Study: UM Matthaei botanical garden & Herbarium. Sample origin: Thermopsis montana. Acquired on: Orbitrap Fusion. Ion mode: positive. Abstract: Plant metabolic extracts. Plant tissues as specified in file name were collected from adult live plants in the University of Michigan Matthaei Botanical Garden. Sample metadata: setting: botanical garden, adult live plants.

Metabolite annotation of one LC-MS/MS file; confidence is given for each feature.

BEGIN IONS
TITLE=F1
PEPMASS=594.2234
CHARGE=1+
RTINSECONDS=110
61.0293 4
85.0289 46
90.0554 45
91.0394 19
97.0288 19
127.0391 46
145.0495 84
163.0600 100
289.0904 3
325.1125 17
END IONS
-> Composition C21H40NO18+; not identified further. Class: Organooxygen compounds. Estimated probability 0.93.
Peaks:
  85.0289 C4H5O2+
  91.0394 C3H7O3+
  97.0288 C5H5O2+
  127.0391 C6H7O3+
  145.0495 C6H9O4+
  163.0600 C6H11O5+
  325.1125 C12H21O10+

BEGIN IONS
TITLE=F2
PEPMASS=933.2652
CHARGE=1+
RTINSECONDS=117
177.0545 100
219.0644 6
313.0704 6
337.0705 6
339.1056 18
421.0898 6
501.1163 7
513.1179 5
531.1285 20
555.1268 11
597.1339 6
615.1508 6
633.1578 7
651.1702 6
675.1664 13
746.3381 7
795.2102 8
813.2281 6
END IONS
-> Composition C43H49O23+; not identified further. Estimated probability 1.00.
Peaks:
  177.0545 C10H9O3+
  219.0644 C12H11O4+
  313.0704 C17H13O6+
  337.0705 C19H13O6+
  501.1163 C28H21O9+
  513.1179 C29H21O9+
  531.1285 C29H23O10+
  555.1268 C31H23O10+
  615.1508 C33H27O12+
  633.1578 C33H29O13+
  651.1702 C33H31O14+
  795.2102 C39H39O18+
  813.2281 C39H41O19+

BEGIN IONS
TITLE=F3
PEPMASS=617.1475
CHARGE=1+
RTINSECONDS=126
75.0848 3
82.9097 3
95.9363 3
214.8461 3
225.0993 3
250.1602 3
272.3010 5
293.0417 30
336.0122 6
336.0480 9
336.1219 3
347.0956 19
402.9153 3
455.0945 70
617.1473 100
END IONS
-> Likely formula C27H30O15 ([M+Na]+, ion C27H30NaO15+). Estimated probability 0.95.
Peaks:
  293.0417 C15H10NaO5+
  336.0480 C15H12O9+•
  347.0956 C12H20NaO10+
  455.0945 C21H20NaO10+
  617.1473 C27H30NaO15+ precursor

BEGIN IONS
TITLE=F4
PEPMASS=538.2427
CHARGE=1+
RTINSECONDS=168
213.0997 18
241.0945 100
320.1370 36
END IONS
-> No annotation.

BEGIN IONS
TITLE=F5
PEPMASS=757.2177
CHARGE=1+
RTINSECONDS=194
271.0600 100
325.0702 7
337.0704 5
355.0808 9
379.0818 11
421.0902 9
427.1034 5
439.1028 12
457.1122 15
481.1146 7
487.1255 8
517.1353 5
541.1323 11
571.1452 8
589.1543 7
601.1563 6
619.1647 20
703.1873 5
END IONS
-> Composition C33H41O20+; not identified further. Estimated probability 0.99.
Peaks:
  271.0600 C15H11O5+
  325.0702 C18H13O6+
  337.0704 C19H13O6+
  355.0808 C19H15O7+
  379.0818 C21H15O7+
  427.1034 C22H19O9+
  439.1028 C23H19O9+
  457.1122 C23H21O10+
  487.1255 C24H23O11+
  517.1353 C25H25O12+
  589.1543 C28H29O14+
  619.1647 C29H31O15+
  703.1873 C33H35O17+
